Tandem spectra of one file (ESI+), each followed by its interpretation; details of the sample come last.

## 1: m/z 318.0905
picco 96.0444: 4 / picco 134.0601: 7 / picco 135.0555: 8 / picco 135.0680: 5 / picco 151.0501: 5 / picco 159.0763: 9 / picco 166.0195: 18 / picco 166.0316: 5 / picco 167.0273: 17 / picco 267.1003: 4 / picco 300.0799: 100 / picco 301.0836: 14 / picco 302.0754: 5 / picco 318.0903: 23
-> Likely formula C15H15N3O3S ([M+H]+, ion C15H16N3O3S+). Likely class: Benzimidazoles. tR 0.9 min.
Ranked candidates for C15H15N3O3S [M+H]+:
Cc1c(CSc2nc3ccc(O)cc3[nH]2)[nH]cc(CO)c1=O (in silico) (0.10)
not listed (0.90)

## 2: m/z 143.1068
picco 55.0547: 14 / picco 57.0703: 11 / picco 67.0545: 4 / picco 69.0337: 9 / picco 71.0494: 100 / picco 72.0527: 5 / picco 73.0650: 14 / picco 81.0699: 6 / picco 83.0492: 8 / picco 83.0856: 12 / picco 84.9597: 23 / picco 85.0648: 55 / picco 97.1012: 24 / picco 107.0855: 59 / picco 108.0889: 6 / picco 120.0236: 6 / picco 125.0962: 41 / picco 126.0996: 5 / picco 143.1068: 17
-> Peaks explained: 107.0855 C8H11+, 85.0648 C5H9O+, 71.0494 C4H7O+. Likely formula C8H14O2 ([M+H]+, ion C8H15O2+). tR 0.9 min.

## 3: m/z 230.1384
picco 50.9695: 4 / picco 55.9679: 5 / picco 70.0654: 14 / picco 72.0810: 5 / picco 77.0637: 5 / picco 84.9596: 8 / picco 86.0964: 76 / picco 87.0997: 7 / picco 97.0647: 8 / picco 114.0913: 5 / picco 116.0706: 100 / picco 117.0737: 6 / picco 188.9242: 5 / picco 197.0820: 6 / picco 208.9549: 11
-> Peaks explained: 116.0706 C5H10NO2+, 97.0647 C6H9O+, 86.0964 C5H12N+, 70.0654 C4H8N+. The ion is C11H20NO4+. Likely class: Carboxylic acids and derivatives. tR 1.0 min.

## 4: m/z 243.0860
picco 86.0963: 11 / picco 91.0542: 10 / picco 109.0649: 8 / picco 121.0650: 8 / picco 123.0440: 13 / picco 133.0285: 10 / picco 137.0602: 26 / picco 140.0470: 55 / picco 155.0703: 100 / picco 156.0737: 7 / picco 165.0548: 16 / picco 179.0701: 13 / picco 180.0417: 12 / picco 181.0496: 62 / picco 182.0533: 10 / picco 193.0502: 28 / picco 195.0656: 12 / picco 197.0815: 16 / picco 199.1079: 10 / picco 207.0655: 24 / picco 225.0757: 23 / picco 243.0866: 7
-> Main product ions: 225.0757 C11H13O5+, 207.0655 C11H11O4+, 193.0502 C10H9O4+, 181.0496 C9H9O4+, 155.0703 C8H11O3+, 137.0602 C8H9O2+. Ion C11H15O6+; neutral C11H14O6, RDBE 5; structure open. tR 1.2 min.

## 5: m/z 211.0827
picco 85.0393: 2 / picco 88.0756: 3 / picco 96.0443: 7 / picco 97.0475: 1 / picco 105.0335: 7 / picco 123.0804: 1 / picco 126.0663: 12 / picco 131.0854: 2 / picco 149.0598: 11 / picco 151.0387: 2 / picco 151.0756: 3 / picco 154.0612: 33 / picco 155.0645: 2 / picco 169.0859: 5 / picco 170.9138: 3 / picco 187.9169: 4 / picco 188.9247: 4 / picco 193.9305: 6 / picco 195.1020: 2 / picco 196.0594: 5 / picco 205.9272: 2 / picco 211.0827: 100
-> Assigned ions: 154.0612 C6H8N3O2+, 126.0663 C5H8N3O+, 96.0443 C5H6NO+, 85.0393 C3H5N2O+. Likely formula C8H10N4O3 ([M+H]+, ion C8H11N4O3+). Likely class: Imidazopyrimidines. tR 1.4 min.
Ranked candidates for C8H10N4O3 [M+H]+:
1,3,7-trimethyluric acid, Cn1c(=O)c2c(nc(O)n2C)n(C)c1=O (0.42)
1,7,9-trimethyl-3H-purine-2,6,8-trione, Cn1c(=O)[nH]c2c(c1=O)n(C)c(=O)n2C (0.12)
1,3,9-trimethyluric acid, Cn1c(=O)c2[nH]c(=O)n(C)c2n(C)c1=O (0.10)
not listed (0.36)

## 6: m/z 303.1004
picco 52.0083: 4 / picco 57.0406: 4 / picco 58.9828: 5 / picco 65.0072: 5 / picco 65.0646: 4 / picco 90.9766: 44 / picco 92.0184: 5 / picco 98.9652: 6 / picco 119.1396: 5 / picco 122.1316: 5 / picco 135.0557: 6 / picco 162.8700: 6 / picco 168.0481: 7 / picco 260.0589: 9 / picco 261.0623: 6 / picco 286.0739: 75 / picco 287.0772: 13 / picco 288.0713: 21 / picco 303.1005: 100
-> Not annotated. tR 1.6 min.

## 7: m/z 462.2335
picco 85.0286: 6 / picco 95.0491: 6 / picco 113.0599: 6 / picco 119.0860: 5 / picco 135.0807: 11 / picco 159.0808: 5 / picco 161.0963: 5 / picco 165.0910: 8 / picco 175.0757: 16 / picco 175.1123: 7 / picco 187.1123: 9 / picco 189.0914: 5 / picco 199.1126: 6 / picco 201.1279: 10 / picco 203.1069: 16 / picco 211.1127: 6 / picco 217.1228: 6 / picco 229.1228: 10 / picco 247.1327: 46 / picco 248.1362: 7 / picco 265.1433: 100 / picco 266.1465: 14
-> Peaks explained: 265.1433 C15H21O4+, 247.1327 C15H19O3+. Likely formula C21H32O10 ([M+NH4]+, ion C21H36NO10+). Likely class: Prenol lipids. tR 1.8 min.
Ranked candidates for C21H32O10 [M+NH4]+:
dihydrophaseic acid 4-O-glucoside, CC(C=CC1(O)C2(C)COC1(C)CC(OC1OC(CO)C(O)C(O)C1O)C2)=CC(=O)O (0.27)
CC1C2(OC3OC(CO)C(O)C(O)C3O)CC34CC(=O)OC3(CC(O)C4C)C1(C)CO2 (0.05)
not listed (0.68)

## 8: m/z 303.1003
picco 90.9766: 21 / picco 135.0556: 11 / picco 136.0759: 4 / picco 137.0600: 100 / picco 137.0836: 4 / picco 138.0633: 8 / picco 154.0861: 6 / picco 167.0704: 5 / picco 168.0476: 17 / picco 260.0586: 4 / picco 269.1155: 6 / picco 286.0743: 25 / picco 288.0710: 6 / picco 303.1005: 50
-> Peaks explained: 286.0743 C12H16NO5S+, 137.0600 C8H9O2+. The ion is best explained as C12H19N2O5S+. tR 2.0 min.

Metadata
Species: Homo sapiens
MS platform: Q Exactive
Preparation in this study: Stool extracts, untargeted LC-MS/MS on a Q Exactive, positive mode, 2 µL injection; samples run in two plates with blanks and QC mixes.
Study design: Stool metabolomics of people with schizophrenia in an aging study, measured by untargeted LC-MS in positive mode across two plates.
Sample metadata: clinical group: schizophrenia; method: positive mode, Q Exactive; material: stool
Data set: Schizophrenia and aging study
